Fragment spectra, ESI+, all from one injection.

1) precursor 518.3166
+++, above 20% of base peak: m/z 89.0597 [C4H9O2+]; 103.0389 [C4H7O3+]; 133.0859 [C6H13O3+]; 177.1122 [C8H17O4+]; 473.2588 [C20H41O12+ (C2H7N lost)]; 518.3182 [C22H48NO12+ (precursor)]
++, 5-20%: m/z 87.0441 [C4H7O2+]; 131.0702 [C6H11O3+]; 147.0651 [C6H11O4+]; 162.0221; 163.0965 [C7H15O4+]; 175.0966 [C8H15O4+]; 191.0914 [C8H15O5+]; 207.1224 [C9H19O5+]; 221.1370; 235.1172 [C10H19O6+]
+, below 5%: m/z 127.1119 [C8H15O+]; 219.1227 [C10H19O5+]; 427.2530 [C19H39O10+ (C3H9NO2 lost)]
Identity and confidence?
Likely formula C22H44O12 ([M+NH4]+, ion C22H48NO12+). Confidence 0.93. Retention 575 s.
Chance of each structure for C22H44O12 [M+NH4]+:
CCOC(=O)COCCOCCOCCOCCOCCOCCOCCOCCOCCO (in silico): 20%
COC(=O)CCOCCOCCOCCOCCOCCOCCOCCOCCOCCO: 3%
not listed: 77%

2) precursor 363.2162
+++, above 20% of base peak: m/z 327.1946 [C21H27O3+ (2 H2O lost)]; 345.2058 [C21H29O4+ (H2O lost)]
++, 5-20%: m/z 105.0698 [C8H9+]; 119.0850 [C9H11+]; 147.0798 [C10H11O+]; 147.1172 [C11H15+]; 163.1113 [C11H15O+]; 267.1748 [C19H23O+ (C2H8O4 lost)]; 281.1879; 283.1682 [C19H23O2+ (C2H8O3 lost)]; 285.1846 [C19H25O2+ (C2H6O3 lost)]; 301.1780; 309.1844 [C21H25O2+ (3 H2O lost)]
+, below 5%: m/z 101.0594 [C5H9O2+]; 131.0850 [C10H11+]; 157.1003 [C12H13+]; 291.1718
Annotation?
Likely formula C21H30O5 ([M+H]+, ion C21H31O5+). Confidence 0.93. Retention 576 s.
Chance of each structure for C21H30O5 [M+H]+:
CC12CCC(=O)C=C1CCC1C2C(=O)CC2(C)C1CCC2(O)C(O)CO: 18%
O=C1C=C2CCC3C(CCC4(CO)C(C(=O)CO)CCC34)C2(CO)CC1: 4%
CC12CC(=O)C3C(CCC4=CC(=O)CC(O)C43C)C1CCC2C(O)CO: 4%
not listed: 74%

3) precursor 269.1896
+++, above 20% of base peak: m/z 159.1168 [C12H15+]; 225.1635 [C17H21+ (C2H4O lost)]; 251.1792 [C19H23+ (H2O lost)]; 269.1897 [C19H25O+ (precursor)]
++, 5-20%: m/z 81.0699 [C6H9+]; 95.0855 [C7H11+]; 97.0648 [C6H9O+]; 107.0855 [C8H11+]; 155.0854 [C12H11+]; 173.1324 [C13H17+ (C6H8O lost)]; 187.1118 [C13H15O+ (C6H10 lost)]; 195.1169 [C15H15+ (C4H10O lost)]; 211.1479 [C16H19+ (C3H6O lost)]; 213.1272 [C15H17O+ (C4H8 lost)]
+, below 5%: m/z 93.0699 [C7H9+]; 105.0698 [C8H9+]; 123.0804 [C8H11O+]; 131.0855 [C10H11+]; 157.1011 [C12H13+]; 169.1008 [C13H13+]; 175.1116 [C12H15O+ (C7H10 lost)]; 209.1328 [C16H17+ (C3H8O lost)]
What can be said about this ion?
Composition C19H25O+; not identified further. Confidence 1.00. Retention 576 s.

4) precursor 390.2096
+++, above 20% of base peak: m/z 159.1169 [C12H15+]; 251.1795 [C19H23+]; 269.1898 [C19H25O+]
++, 5-20%: m/z 95.0854 [C7H11+]; 97.0648 [C6H9O+]; 107.0855 [C8H11+]; 122.0269 [C3H8NO2S+]; 133.1013 [C10H13+]; 155.0854 [C12H11+]; 173.1324 [C13H17+]; 187.1118 [C13H15O+]; 211.1486 [C16H19+]; 213.1273 [C15H17O+]; 225.1633 [C17H21+]; 241.1946 [C18H25+]; 244.0516
+, below 5%: m/z 81.0699 [C6H9+]; 131.0855 [C10H11+]; 145.1010 [C11H13+]; 147.1165 [C11H15+]; 157.1011 [C12H13+]; 373.1840 [C22H29O3S+ (NH3 lost)]
What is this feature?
Likely formula C22H31NO3S ([M+H]+, ion C22H32NO3S+). Confidence 0.77. Retention 577 s.

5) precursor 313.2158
+++, above 20% of base peak: m/z 295.2054 [C21H27O+ (H2O lost)]; 313.2158 [C21H29O2+ (precursor)]
++, 5-20%: m/z 85.0648 [C5H9O+]; 95.0855 [C7H11+]; 143.0854 [C11H11+]; 145.1012 [C11H13+]; 147.1167 [C11H15+]; 157.1011 [C12H13+]; 159.1168 [C12H15+]; 169.1012 [C13H13+]; 171.1168 [C13H15+]; 183.1169 [C14H15+]; 187.1117 [C13H15O+]; 189.1273 [C13H17O+]; 211.1480 [C16H19+]; 213.1275 [C15H17O+]; 237.1634 [C18H21+ (C3H8O2 lost)]; 251.1792 [C19H23+ (C2H6O2 lost)]; 253.1950 [C19H25+ (C2H4O2 lost)]; 255.1740 [C18H23O+ (C3H6O lost)]; 269.1896 [C19H25O+ (C2H4O lost)]; 277.1948 [C21H25+ (2 H2O lost)]
Annotation?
Composition C21H29O2+; not identified further. Confidence 1.00. Retention 577 s.

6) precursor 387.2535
+++, above 20% of base peak: m/z 339.2316 [C23H31O2+ (CH4O2 lost)]; 351.2314 [C24H31O2+ (2 H2O lost)]; 357.2421 [C23H33O3+ (CH2O lost)]; 369.2421 [C24H33O3+ (H2O lost)]; 387.2526 [C24H35O4+ (precursor)]
++, 5-20%: m/z 321.2215 [C23H29O+ (CH6O3 lost)]; 333.2214 [C24H29O+ (3 H2O lost)]
Best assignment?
Ion formula probably C24H35O4+. Confidence 0.79. Retention 577 s.

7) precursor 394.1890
+++, above 20% of base peak: m/z 88.0392 [C3H6NO2+]; 121.0647 [C8H9O+]; 122.0270 [C3H8NO2S+]; 135.0803 [C9H11O+]; 201.1275 [C14H17O+]; 219.1379 [C14H19O2+]; 237.1483 [C14H21O3+]; 255.1585 [C14H23O4+]; 376.1784 [C17H30NO6S+ (H2O lost)]; 394.1888 [C17H32NO7S+ (precursor)]
++, 5-20%: m/z 113.0597 [C6H9O2+]; 131.0704 [C6H11O3+]; 173.1329 [C13H17+]; 183.1171 [C14H15+]; 191.1426 [C13H19O+]; 251.1088; 269.1209 [C14H21O3S+]; 271.1358 [C14H23O3S+]; 287.1300 [C14H23O4S+]; 330.1727 [C16H28NO4S+ (CH2O2 + H2O lost)]; 340.1587 [C17H26NO4S+ (3 H2O lost)]; 359.1510 [C17H27O6S+ (H2O + NH3 lost)]
What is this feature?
Likely formula C17H31NO7S ([M+H]+, ion C17H32NO7S+). Confidence 0.95. Retention 578 s.

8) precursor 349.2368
+++, above 20% of base peak: m/z 251.1797 [C19H23+ (C2H10O4 lost)]; 253.1942 [C19H25+ (C2H8O4 lost)]; 277.1953 [C21H25+ (H8O4 lost)]; 285.0943; 295.2053 [C21H27O+ (3 H2O lost)]; 313.2155 [C21H29O2+ (2 H2O lost)]; 331.2263 [C21H31O3+ (H2O lost)]
++, 5-20%: m/z 81.0699 [C6H9+]; 85.0648 [C5H9O+]; 131.0855 [C10H11+]; 133.1013 [C10H13+]; 145.1012 [C11H13+]; 147.1167 [C11H15+]; 157.1009 [C12H13+]; 159.1170 [C12H15+]; 169.1011 [C13H13+]; 171.1169 [C13H15+]; 211.1478; 213.1640 [C16H21+]; 269.1897 [C19H25O+ (C2H8O3 lost)]; 271.2048 [C19H27O+ (C2H6O3 lost)]; 331.1906
Annotation?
Composition C21H33O4+; not identified further. Confidence 1.00. Retention 578 s.
Chance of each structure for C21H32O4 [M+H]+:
CC(=O)C1CCC2C3C(O)C=C4CC(O)CCC4(C)C3C(O)CC12C: 6%
CC(=O)C1CC(O)C2C3CC=C4CC(O)CCC4(C)C3C(O)CC12C: 5%
CC(=O)C1(O)CCC2C3CC(O)C4CC(=O)CCC4(C)C3CCC21C: 4%
not listed: 85%

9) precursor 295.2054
+++, above 20% of base peak: m/z 295.2053 [C21H27O+ (precursor)]
++, 5-20%: m/z 85.0647 [C5H9O+]; 157.1012 [C12H13+]; 211.1479 [C16H19+ (C5H8O lost)]; 213.1273 [C15H17O+ (C6H10 lost)]; 237.1637 [C18H21+ (C3H6O lost)]; 251.1792 [C19H23+ (C2H4O lost)]; 277.1949 [C21H25+ (H2O lost)]
+, below 5%: m/z 95.0854 [C7H11+]; 145.1013 [C11H13+]; 159.1168 [C12H15+]; 169.1013 [C13H13+]; 171.1169 [C13H15+]; 183.1167 [C14H15+]; 187.1120 [C13H15O+]; 195.1166 [C15H15+]; 209.1327 [C16H17+ (C5H10O lost)]; 221.1323 [C17H17+ (C4H10O lost)]; 235.1487 [C18H19+ (C3H8O lost)]; 239.1429 [C17H19O+ (C4H8 lost)]; 252.1868 [C19H24+•]; 253.1947 [C19H25+ (C2H2O lost)]
Identity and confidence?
Composition C21H27O+; not identified further. May be an in-source fragment. Confidence 0.97. May be an in-source fragment of scan 5. Retention 578 s.

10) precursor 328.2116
+++, above 20% of base peak: m/z 85.0284 [C4H5O2+]; 328.2114 [C17H30NO5+ (precursor)]
++, 5-20%: m/z 60.0810 [C3H10N+]; 93.0698 [C7H9+]; 121.1011 [C9H13+]; 149.0961 [C10H13O+]; 167.1066 [C10H15O2+]; 251.1275 [C14H19O4+ (C3H11NO lost)]
+, below 5%: m/z 103.0389 [C4H7O3+]; 109.0647 [C7H9O+]; 139.1117 [C9H15O+]; 144.1019 [C7H14NO2+]; 159.0653 [C7H11O4+]; 185.1171 [C10H17O3+]; 269.1378 [C14H21O5+ (C3H9N lost)]
Best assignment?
CAR 10:2;O, C17H29NO5, [M+H]+; acylcarnitine by its class-specific fragments. Only the carbons, unsaturation and extra oxygens of the chain are known. Retention 579 s.

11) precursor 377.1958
+++, above 20% of base peak: m/z 147.1169 [C11H15+]; 359.1847 [C21H27O5+ (H2O lost)]; 377.1939 [C21H29O6+ (precursor)]
++, 5-20%: m/z 81.0699 [C6H9+]; 105.0699 [C8H9+]; 295.1696 [C20H23O2+ (CH6O4 lost)]; 313.1794 [C20H25O3+ (CH2O2 + H2O lost)]; 323.1642 [C21H23O3+ (3 H2O lost)]; 341.1743 [C21H25O4+ (2 H2O lost)]
+, below 5%: m/z 135.1168 [C10H15+]; 145.1012 [C11H13+]; 267.1735 [C19H23O+]; 277.1582 [C20H21O+]; 285.1838 [C19H25O2+ (C2H4O4 lost)]; 299.1645 [C19H23O3+ (C2H6O3 lost)]
What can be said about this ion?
Likely formula C21H28O6 ([M+H]+, ion C21H29O6+). Confidence 0.96. Retention 579 s.
Chance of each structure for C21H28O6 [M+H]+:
CC12OC=C3CCC4C(C(=O)OC(CO1)C32)C(O)C=C1CC(O)CCC14C: 24%
CC12CCC(O)CC1=CCC1C(=O)OC3COC4(C)OC=C(CCC12)C34O: 12%
CC12CC(O)C(=O)C=C1CCC1C2C2CC3(C(O)O2)C(C(=O)CO)CCC13: 12%
CC12CCC3C(CCC4=CC(=O)CC(O)(O)C43C)C1CCC2C(=O)C(=O)O: 8%
not listed: 44%

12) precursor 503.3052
+++, above 20% of base peak: m/z 89.0596 [C4H9O2+ (piece *CCOCCO)]; 133.0859 [C6H13O3+ (piece *CCOCCOCCO)]
++, 5-20%: m/z 87.0440 [C4H7O2+]; 177.1121 [C8H17O4+ (piece *CCOCCOCCOCCO)]
Identity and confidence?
[M+H]+, C22H46O12, OCCOCCOCCOCCOCCOCCOCCOCCOCCOCCOCCO, undecaethylene glycol [level 2]. Retention 579 s.

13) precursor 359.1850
+++, above 20% of base peak: m/z 147.1168 [C11H15+]; 359.1847 [C21H27O5+ (precursor)]
++, 5-20%: m/z 81.0699 [C6H9+]; 105.0699 [C8H9+]; 267.1747 [C19H23O+ (C2H4O4 lost)]; 277.1588 [C20H21O+ (CH6O4 lost)]; 285.1847 [C19H25O2+ (C2H2O3 lost)]; 295.1689 [C20H23O2+ (CH2O2 + H2O lost)]; 299.1644 [C19H23O3+ (C2H4O2 lost)]; 313.1797 [C20H25O3+ (CH2O2 lost)]; 323.1636 [C21H23O3+ (2 H2O lost)]; 341.1742 [C21H25O4+ (H2O lost)]
+, below 5%: m/z 91.0542 [C7H7+]; 119.0853 [C9H11+]; 131.0853 [C10H11+]; 135.1167 [C10H15+]; 145.1012 [C11H13+]; 223.1481 [C17H19+]; 241.1582 [C17H21O+]; 249.1638 [C19H21+]; 279.1740 [C20H23O+ (CH4O4 lost)]; 305.1523 [C21H21O2+ (3 H2O lost)]
What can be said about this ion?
Composition C21H27O5+; not identified further. Confidence 0.99. Co-elutes with scan 11, which gives this ion as a fragment: possibly formed in the source. Retention 580 s.

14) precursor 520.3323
+++, above 20% of base peak: m/z 89.0596 [C4H9O2+ (piece *CCOCCO)]; 133.0859 [C6H13O3+ (piece *CCOCCOCCO)]; 177.1121 [C8H17O4+ (piece *CCOCCOCCOCCO)]
++, 5-20%: m/z 87.0441 [C4H7O2+]; 503.3055 [C22H47O12+ (NH3 lost)]
+, below 5%: m/z 221.1378 [C10H21O5+ (piece *CCOCCOCCOCCOCCO)]
Best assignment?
Neutral formula C22H46O12 ([M+NH4]+); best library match undecaethylene glycol, SMILES OCCOCCOCCOCCOCCOCCOCCOCCOCCOCCOCCO. Retention 580 s.

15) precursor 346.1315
+++, above 20% of base peak: m/z 346.1318 [C15H24NO6S+ (precursor)]
++, 5-20%: m/z 85.0284 [C4H5O2+]; 125.0960 [C8H13O+]; 161.0961 [C11H13O+]; 189.0907 [C12H13O2+]; 207.1015 [C12H15O3+]; 211.0789 [C11H15O2S+]; 242.1381 [C12H20NO4+]; 269.1367; 329.1051 [C15H21O6S+ (NH3 lost)]
+, below 5%: m/z 60.0810 [C3H10N+]; 122.0270 [C3H8NO2S+]; 155.0159 [C7H7O2S+]; 167.1066 [C10H15O2+]; 177.0912 [C11H13O2+]; 179.1057 [C11H15O2+]; 193.0684 [C11H13OS+]; 221.0637 [C12H13O2S+]; 225.1117 [C12H17O4+]; 239.0740 [C12H15O3S+]; 328.1201 [C15H22NO5S+ (H2O lost)]; 328.2011
Which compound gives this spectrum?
Likely formula C15H23NO6S ([M+H]+, ion C15H24NO6S+). Confidence 0.79. Retention 580 s.

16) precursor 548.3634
+++, above 20% of base peak: m/z 89.0597 [C4H9O2+]; 133.0859 [C6H13O3+]; 138.0220; 177.1121 [C8H17O4+]; 503.3059 [C22H47O12+ (C2H7N lost)]
++, 5-20%: m/z 87.0441 [C4H7O2+]; 120.9954; 221.1381 [C10H21O5+]; 548.3642 [C24H54NO12+ (precursor)]
+, below 5%: m/z 88.0393; 131.0704 [C6H11O3+]; 295.2053 [C21H27O+]; 476.2479
Identity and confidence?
Likely formula C24H50O12 ([M+NH4]+, ion C24H54NO12+). Confidence 0.91. Retention 581 s.
Chance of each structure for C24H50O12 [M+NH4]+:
CCOCCOCCOCCOCCOCCOCCOCCOCCOCCOCCOCCO (in silico): 13%
not listed: 87%

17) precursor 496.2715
+++, above 20% of base peak: m/z 126.0219 [C2H8NO3S+]; 317.2262 [C24H29+]; 335.2366 [C24H31O+]; 353.2472 [C24H33O2+]; 460.2516 [C26H38NO4S+ (2 H2O lost)]; 478.2630 [C26H40NO5S+ (H2O lost)]
++, 5-20%: m/z 95.0855 [C7H11+]; 157.1012 [C12H13+]; 159.1169 [C12H15+]; 197.1325 [C15H17+]; 199.1480 [C15H19+]; 208.0638 [C7H14NO4S+]; 209.1325 [C16H17+]; 211.1481 [C16H19+]; 225.1634 [C17H21+]; 227.1431 [C16H19O+]; 235.1481 [C18H19+]; 253.1584 [C18H21O+]; 307.2413 [C23H31+]; 325.2525 [C23H33O+]; 448.2512 [C25H38NO4S+ (CH4O2 lost)]; 450.2688 [C25H40NO4S+ (CH2O2 lost)]
What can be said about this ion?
Composition C26H42NO6S+; not identified further. Confidence 1.00. Retention 581 s.

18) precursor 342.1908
+++, above 20% of base peak: m/z 85.0284 [C4H5O2+]; 163.0753 [C10H11O2+]; 342.1909 [C17H28NO6+ (precursor)]
++, 5-20%: m/z 60.0811 [C3H10N+]; 76.0394 [C2H6NO2+]; 93.0699 [C7H9+]; 117.0698 [C9H9+]; 135.0804 [C9H11O+]; 181.0862 [C10H13O3+]; 249.1846 [C16H25O2+ (CH3NO4 lost)]; 265.1069 [C14H17O5+ (C3H11NO lost)]; 267.1953 [C16H27O3+ (CHNO3 lost)]
+, below 5%: m/z 91.0542 [C7H7+]; 107.0856 [C8H11+]; 119.0855 [C9H11+]; 144.1023 [C7H14NO2+]; 157.0495 [C7H9O4+]; 189.1124 [C9H17O4+]; 231.1744 [C16H23O+]; 237.1124 [C13H17O4+]; 306.2061; 324.2181
What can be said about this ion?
Lipid: CAR 10:3;O2 (C17H27NO6, [M+H]+). Retention 581 s.

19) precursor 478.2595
+++, above 20% of base peak: m/z 126.0219 [C2H8NO3S+]; 317.2262 [C24H29+]; 335.2366 [C24H31O+]; 353.2472 [C24H33O2+]; 460.2516 [C26H38NO4S+ (H2O lost)]; 478.2660 [C26H40NO5S+ (precursor)]
++, 5-20%: m/z 110.0713; 157.1012 [C12H13+]; 159.1169 [C12H15+]; 197.1325 [C15H17+]; 199.1482 [C15H19+]; 208.0638 [C7H14NO4S+]; 209.1325 [C16H17+]; 211.1481 [C16H19+]; 225.1635 [C17H21+]; 227.1429 [C16H19O+]; 235.1478 [C18H19+]; 253.1585 [C18H21O+]; 284.1391; 303.1443; 307.2411 [C23H31+]; 450.2677 [C25H40NO4S+ (CO lost)]
Which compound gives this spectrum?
Composition C26H40NO5S+; not identified further. May be an in-source fragment. Confidence 1.00. Possibly an in-source product of scan 17. Retention 582 s.

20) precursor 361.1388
+++, above 20% of base peak: m/z 255.1126 [C15H15N2O2+]; 273.1231 [C15H17N2O3+ (C3H4O3 lost)]; 283.1074 [C16H15N2O3+ (C2H6O3 lost)]; 301.1180 [C16H17N2O4+ (C2H4O2 lost)]; 333.1441 [C17H21N2O5+ (CO lost)]; 343.1284 [C18H19N2O5+ (H2O lost)]; 361.1388 [C18H21N2O6+ (precursor)]
++, 5-20%: m/z 178.0862 [C10H12NO2+]; 227.1176 [C14H15N2O+]; 297.1229 [C17H17N2O3+ (CH2O2 + H2O lost)]; 315.1336 [C17H19N2O4+ (CH2O2 lost)]
Best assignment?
Likely formula C18H20N2O6 ([M+H]+, ion C18H21N2O6+). Confidence 0.97. Retention 582 s.
Chance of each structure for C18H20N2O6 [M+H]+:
CC1=C(CCC(=O)O)C(=Cc2[nH]c(C=O)c(C)c2CCC(=O)O)NC1=O (in silico): 9%
Cc1c(-c2[nH]c(C=O)c(CCC(=O)O)c2C)[nH]c(C=O)c1CCC(=O)O (in silico): 3%
Cc1c(C=O)[nH]c(-c2[nH]c(C=O)c(C)c2CCC(=O)O)c1CCC(=O)O (in silico): 3%
not listed: 85%

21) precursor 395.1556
+++, above 20% of base peak: m/z 175.0866 [C10H11N2O+]; 291.1336 [C15H19N2O4+]; 335.1234 [C16H19N2O6+ (CH4N2O lost)]; 352.1499 [C16H22N3O6+ (HNCO lost)]; 378.1290 [C17H20N3O7+ (NH3 lost)]
++, 5-20%: m/z 117.0546 [C5H9O3+]; 147.0916 [C9H11N2+]; 159.0914 [C10H11N2+]; 173.1074 [C11H13N2+]; 189.1025 [C11H13N2O+]; 217.0971 [C12H13N2O2+]; 218.0925 [C11H12N3O2+]; 219.0764 [C11H11N2O3+]; 247.1441 [C14H19N2O2+]; 263.1389 [C14H19N2O3+]; 297.2210; 353.1343 [C16H21N2O7+ (CH2N2 lost)]
+, below 5%: m/z 185.1075 [C12H13N2+]; 245.1280 [C14H17N2O2+]; 279.2104
Best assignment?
Composition C17H23N4O7+; not identified further. Confidence 0.93. Retention 582 s.

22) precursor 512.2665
+++, above 20% of base peak: m/z 126.0219 [C2H8NO3S+]; 208.0636 [C7H14NO4S+]; 315.2108 [C24H27+]; 333.2210 [C24H29O+]; 351.2314 [C24H31O2+]; 458.2361 [C26H36NO4S+ (3 H2O lost)]; 476.2487
++, 5-20%: m/z 119.0855 [C9H11+]; 155.0856 [C12H11+]; 157.1012 [C12H13+]; 195.1168 [C15H15+]; 204.0867 [C8H14NO5+]; 209.1323 [C16H17+]; 223.1480 [C17H19+]; 227.1429 [C16H19O+]; 235.1479 [C18H19+]; 249.1633 [C19H21+]; 253.1582 [C18H21O+]; 267.1743 [C19H23O+]; 269.1897 [C19H25O+]; 305.2259 [C23H29+]; 494.2646
Annotation?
Likely formula C26H41NO7S ([M+H]+, ion C26H42NO7S+). Confidence 0.71. Retention 583 s.

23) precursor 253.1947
+++, above 20% of base peak: m/z 109.1012 [C8H13+]; 133.1012 [C10H13+]; 147.1168 [C11H15+]; 157.1012 [C12H13+ (C7H12 lost)]; 253.1949 [C19H25+ (precursor)]
++, 5-20%: m/z 81.0699 [C6H9+]; 121.1011 [C9H13+]; 143.0854 [C11H11+]; 145.1012 [C11H13+]; 159.1168 [C12H15+ (C7H10 lost)]; 173.1325 [C13H17+ (C6H8 lost)]
+, below 5%: m/z 67.0544 [C5H7+]; 95.0855 [C7H11+]; 105.0699 [C8H9+]; 107.0855 [C8H11+]; 119.0857 [C9H11+]; 131.0856 [C10H11+]; 135.1169 [C10H15+]; 171.1166 [C13H15+ (C6H10 lost)]; 185.1325 [C14H17+ (C5H8 lost)]; 187.1482 [C14H19+ (C5H6 lost)]; 197.1330 [C15H17+ (C4H8 lost)]
Which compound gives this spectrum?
Composition C19H25+; not identified further. Confidence 1.00. Retention 583 s.

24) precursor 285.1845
+++, above 20% of base peak: m/z 267.1742 [C19H23O+ (H2O lost)]; 285.1848 [C19H25O2+ (precursor)]
++, 5-20%: m/z 81.0699 [C6H9+]; 121.0648 [C8H9O+]; 133.1013 [C10H13+]; 159.1167 [C12H15+]; 171.0804 [C12H11O+]; 177.1274 [C12H17O+]; 239.1785 [C18H23+ (CH2O2 lost)]; 241.1584 [C17H21O+ (C2H4O lost)]
+, below 5%: m/z 95.0853 [C7H11+]; 107.0852 [C8H11+]; 135.1171 [C10H15+]; 145.1010 [C11H13+]; 147.0805 [C10H11O+]; 157.1011 [C12H13+]; 159.0804 [C11H11O+]; 173.0962 [C12H13O+]; 197.1325 [C15H17+ (C4H8O2 lost)]; 225.1274 [C16H17O+ (C3H8O lost)]; 239.1421 [C17H19O+ (C2H6O lost)]; 249.1640 [C19H21+ (2 H2O lost)]
Which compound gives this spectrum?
Composition C19H25O2+; not identified further. Confidence 1.00. Retention 584 s.
Chance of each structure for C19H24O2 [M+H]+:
CC12C=CC(=O)C=C1CCC1C2=CCC2(C)C(O)CCC12: 24%
COc1ccc2c(c1)CCC1=C3CCC(O)C3(C)CCC12: 8%
CC12CCC3C(=C1CC(O)C2)CCC1=CC(=O)C=CC13C: 5%
Cc1ccc(O)c2c1CCC1C2CCC2(C)C(=O)CCC12: 4%
not listed: 59%

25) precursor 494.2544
+++, above 20% of base peak: m/z 126.0220 [C2H8NO3S+]; 315.2104 [C24H27+]; 333.2210 [C24H29O+]; 351.2319 [C24H31O2+]; 458.2357 [C26H36NO4S+ (2 H2O lost)]; 476.2477 [C26H38NO5S+ (H2O lost)]; 494.2601 [C26H40NO6S+ (precursor)]
++, 5-20%: m/z 119.0853; 155.0853 [C12H11+]; 157.1011 [C12H13+]; 195.1173 [C15H15+]; 208.0638 [C7H14NO4S+]; 209.1323 [C16H17+]; 223.1480 [C17H19+]; 227.1429 [C16H19O+]; 249.1635 [C19H21+]; 267.1731; 305.2256; 369.2425
+, below 5%: m/z 85.0647; 253.1584 [C18H21O+]; 259.1472 [C20H19+]
What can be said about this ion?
Level 3: related to the [M+H-H2O]+ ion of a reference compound, CC(CCC(=O)NCCS(=O)(=O)O)C1CCC2C3C(O)CC4CC(=O)CCC4(C)C3CC(O)C12C, with -H2 (-2.0157 Da). 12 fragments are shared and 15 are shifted. Ion formula C26H40NO6S+. Treat the relationship as a lead only. Retention 584 s.

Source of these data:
Organism: Homo sapiens
Method: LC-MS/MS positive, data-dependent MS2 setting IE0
Material: meconium
Data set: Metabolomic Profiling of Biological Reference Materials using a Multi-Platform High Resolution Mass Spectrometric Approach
